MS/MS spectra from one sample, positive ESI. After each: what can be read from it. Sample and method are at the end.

{"title": "F1", "charge": "1+", "precMz": 281.1895, "peakList": [[181.134, 100, "C10H17N2O+"], [182.137, 12], [201.047, 7], [219.058, 4], [235.181, 12, "C14H23N2O+ loss of CH2O2"], [237.197, 15, "C14H25N2O+ loss of CO2"], [279.093, 7], [281.186, 14, "precursor"]]}
-> The ion is C15H25N2O3+. (p = 1.00). RT = 28.6 min

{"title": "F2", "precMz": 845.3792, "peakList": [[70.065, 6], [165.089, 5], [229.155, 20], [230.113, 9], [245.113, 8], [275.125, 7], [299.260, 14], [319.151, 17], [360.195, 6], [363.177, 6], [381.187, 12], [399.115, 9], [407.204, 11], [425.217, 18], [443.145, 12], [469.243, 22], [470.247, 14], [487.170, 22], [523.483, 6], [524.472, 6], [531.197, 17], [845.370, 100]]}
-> Not annotated. RT = 28.5 min

{"title": "F3", "charge": "1+", "precMz": 525.3704, "peakList": [[70.065, 16, "C4H8N+"], [86.097, 11, "C5H12N+"], [198.149, 12, "C11H20NO2+"], [211.144, 7, "C11H19N2O2+"], [215.139, 100, "C10H19N2O3+"], [216.141, 13], [328.223, 7, "C16H30N3O4+"]]}
-> C27H49N4O6+; most likely C27H48N4O6 as [M+H]+. No structure assigned. (p = 0.93). RT = 28.7 min

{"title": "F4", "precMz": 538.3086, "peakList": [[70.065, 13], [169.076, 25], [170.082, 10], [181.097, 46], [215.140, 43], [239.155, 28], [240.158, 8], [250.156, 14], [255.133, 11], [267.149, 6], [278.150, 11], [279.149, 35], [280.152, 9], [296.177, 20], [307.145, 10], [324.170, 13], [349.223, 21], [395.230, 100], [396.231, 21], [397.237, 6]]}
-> Not annotated. RT = 28.3 min

{"title": "F5", "charge": "1+", "precMz": 310.1799, "peakList": [[165.102, 6, "C9H13N2O+"], [192.077, 10, "C9H10N3O2+"], [193.098, 70, "C10H13N2O2+"], [194.100, 8], [221.115, 4], [234.128, 7], [262.123, 13], [263.127, 6], [264.171, 100, "C14H22N3O2+ loss of CH2O2"], [265.174, 16], [283.202, 4], [310.176, 39, "precursor"]]}
-> C15H24N3O4+; most likely C15H23N3O4 as [M+H]+. No structure assigned. (p = 0.97). RT = 28.3 min

{"title": "F6", "charge": "1+", "precMz": 284.1064, "peakList": [[167.061, 13, "C11H7N2+"], [185.071, 65, "C11H9N2O+ loss of C4H5NO2"], [186.075, 7], [195.056, 19, "C12H7N2O+ loss of C3H7NO2"], [213.066, 62, "C12H9N2O2+ loss of C3H5NO"], [214.070, 8], [238.098, 100, "C14H12N3O+ loss of CH2O2"], [239.100, 13], [284.103, 6, "precursor"]]}
-> C15H14N3O3+; most likely C15H13N3O3 as [M+H]+. No structure assigned. (p = 0.97). RT = 28.2 min.
Chance of each structure for C15H13N3O3 [M+H]+: 2-(9H-pyrido[3,4-b]indole-3-carbonylamino)propanoic acid, CC(NC(=O)c1cc2c(cn1)[nH]c1ccccc12)C(=O)O 0.29; CC(NC(=O)c1nccc2c1[nH]c1ccccc12)C(=O)O (in silico) 0.15; none of these 0.56

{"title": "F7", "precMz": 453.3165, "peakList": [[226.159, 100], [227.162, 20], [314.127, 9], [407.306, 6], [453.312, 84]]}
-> Not annotated. RT = 28.5 min

{"title": "F8", "charge": "1+", "precMz": 253.1214, "peakList": [[58.960, 5], [69.070, 88, "C5H9+"], [70.073, 7], [84.960, 8], [86.096, 100, "C5H12N+"], [97.992, 8], [99.988, 7], [112.040, 15, "C5H6NO2+"], [122.023, 13], [139.051, 86, "C6H7N2O2+"], [140.034, 22, "C6H6NO3+"], [140.054, 5], [151.051, 7, "C7H7N2O2+"], [189.103, 27, "C11H13N2O+ loss of CH2O2 + H2O"], [195.055, 23], [195.112, 6, "C10H15N2O2+ loss of C2H2O2"], [207.113, 93, "C11H15N2O2+ loss of CH2O2"], [208.115, 6], [213.067, 47], [214.068, 5], [241.061, 6], [251.177, 8]]}
-> C12H17N2O4+; most likely C12H16N2O4 as [M+H]+. No structure assigned. Likely class: Carboxylic acids and derivatives. (p = 0.94). RT = 29.0 min.
Chance of each structure for C12H16N2O4 [M+H]+: CCC(C)C(NC(=O)c1ncccc1O)C(=O)O 0.44; CCC(C)C(NC(=O)c1ccc[nH]c1=O)C(=O)O 0.04; none of these 0.52

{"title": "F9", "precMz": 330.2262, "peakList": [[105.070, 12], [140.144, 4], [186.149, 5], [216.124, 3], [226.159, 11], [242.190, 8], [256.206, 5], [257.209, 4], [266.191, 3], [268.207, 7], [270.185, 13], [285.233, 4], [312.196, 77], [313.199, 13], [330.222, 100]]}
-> No annotation. RT = 28.8 min

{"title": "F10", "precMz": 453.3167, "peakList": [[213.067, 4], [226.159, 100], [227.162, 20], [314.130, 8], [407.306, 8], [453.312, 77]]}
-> No annotation. RT = 28.4 min

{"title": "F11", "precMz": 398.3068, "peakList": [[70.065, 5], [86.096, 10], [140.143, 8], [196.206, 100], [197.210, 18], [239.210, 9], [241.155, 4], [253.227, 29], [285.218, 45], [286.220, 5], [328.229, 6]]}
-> No confident match or formula. RT = 27.6 min

{"title": "F12", "charge": "1+", "precMz": 329.2253, "peakList": [[84.081, 7, "C5H10N+"], [95.085, 5, "C7H11+"], [105.069, 19, "C8H9+"], [123.118, 5, "C9H15+"], [184.113, 5, "C13H14N+"], [186.149, 7, "C10H20NO2+"], [226.158, 9], [242.190, 8, "C17H24N+ loss of C3H5NO2"], [256.205, 12, "C18H26N+ loss of C2H3NO2"], [266.190, 6, "C19H24N+ loss of CH5NO2"], [268.209, 9], [270.185, 26, "C18H24NO+ loss of C2H5NO"], [271.188, 5], [285.231, 8], [294.186, 5, "C20H24NO+ loss of H2O + NH3"], [312.196, 100, "C20H26NO2+ loss of NH3"], [313.199, 26]]}
-> Best ion formula, uncertain: C20H29N2O2+. (p = 0.66). RT = 28.7 min

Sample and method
Mass spectrometer: maXis
Preparation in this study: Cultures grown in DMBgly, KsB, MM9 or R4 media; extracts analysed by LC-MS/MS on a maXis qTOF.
Study design: Paired omics dataset of Pseudomonas, Streptomyces and Nocardia strains grown in different media, with medium controls and blanks. Metabolites were profiled by LC-MS for molecular networking.
Run type: medium control
Medium: MM9
Dataset: Dataset Creation from GNPS Molcular Networking - Pseudomonas, streptomycetes, and Nocardia spp.
Repository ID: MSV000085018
